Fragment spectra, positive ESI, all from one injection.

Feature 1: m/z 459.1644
over 15%:
99.044 [C5H7O2+] 107.085 [C8H11+] 109.065 [C7H9O+] 125.096 [C8H13O+] 151.075 [C9H11O2+] 165.091 [C10H13O2+] 167.070 [C9H11O3+] 203.070 [C12H11O3+] 307.095 [C19H15O4+] 335.091 337.106 [C20H17O5+] 349.108 [C21H17O5+] 350.114 [C21H18O5+•] 355.117 [C20H19O6+] 356.123 367.117 [C21H19O6+ loss of C3H8O3] 368.124 [C21H20O6+•] 423.144 [C24H23O7+ loss of 2 H2O]
Annotation: Tentative composition C24H27O9+. Estimated probability 0.63. Elutes at 272 s.

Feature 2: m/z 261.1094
over 15%:
261.108 [C13H18NaO4+ (precursor)]
up to 15%:
81.070 [C6H9+] 93.070 [C7H9+] 95.085 [C7H11+] 105.070 [C8H9+] 107.085 [C8H11+] 109.064 [C7H9O+] 109.101 [C8H13+] 121.101 [C9H13+] 131.085 [C10H11+] 135.080 [C9H11O+] 147.116 [C11H15+] 149.096 [C10H13O+] 159.116 [C12H15+] 175.111 [C12H15O+ loss of CH3NaO3] 183.117 243.137 243.174
Annotation: C13H18NaO4+; most likely C13H18O4 as [M+Na]+. No structure assigned. Estimated probability 0.94. Elutes at 284 s.

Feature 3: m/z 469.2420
over 15%:
55.054 [C4H7+] 83.085 [C6H11+] 97.101 [C7H13+] 107.085 [C8H11+] 125.096 [C8H13O+] 133.101 [C10H13+] 161.096 [C11H13O+] 189.112 [C9H17O4+] 225.111 [C12H17O4+] 227.127 [C12H19O4+] 469.242 [C24H37O9+ (precursor)]
up to 15%:
67.054 [C5H7+] 81.070 [C6H9+] 91.054 [C7H7+] 93.070 [C7H9+] 151.112 [C10H15O+] 179.106 [C11H15O2+] 189.091 [C12H13O2+]
Annotation: Tentative composition C24H37O9+. Estimated probability 0.57. Elutes at 304 s.

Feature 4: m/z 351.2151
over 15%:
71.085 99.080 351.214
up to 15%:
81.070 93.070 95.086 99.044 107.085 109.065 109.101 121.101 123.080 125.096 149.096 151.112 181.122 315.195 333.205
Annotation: No confident match or formula. Elutes at 319 s.

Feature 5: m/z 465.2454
over 15%:
59.049 [C3H7O+] 81.070 [C6H9+] 93.070 [C7H9+] 95.049 [C6H7O+] 95.085 [C7H11+] 99.044 [C5H7O2+] 107.086 [C8H11+] 109.065 [C7H9O+] 121.101 [C9H13+] 123.041 [C5H8NaO2+] 125.096 [C8H13O+] 127.111 [C8H15O+] 135.081 [C9H11O+] 147.117 [C11H15+] 153.091 [C9H13O2+] 163.111 [C11H15O+] 165.090 [C10H13O2+] 349.198 [C18H30NaO5+]
Annotation: Ion formula C23H38NaO8+; adduct and structure open. Another ion of the same compound would help confirm this. Estimated probability 0.93. Elutes at 320 s.

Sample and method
Source given for the study: built environment
Instrument: Q Exactive
Study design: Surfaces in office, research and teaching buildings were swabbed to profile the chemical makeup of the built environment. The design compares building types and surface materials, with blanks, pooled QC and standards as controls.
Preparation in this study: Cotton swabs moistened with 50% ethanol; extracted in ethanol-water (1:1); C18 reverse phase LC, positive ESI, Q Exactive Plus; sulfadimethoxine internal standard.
Sample metadata: method: C18 positive ESI Q Exactive Plus; setting: office building; surface location: floor_by_exit; extract: 50% ethanol; material: cloth surface swab
Project: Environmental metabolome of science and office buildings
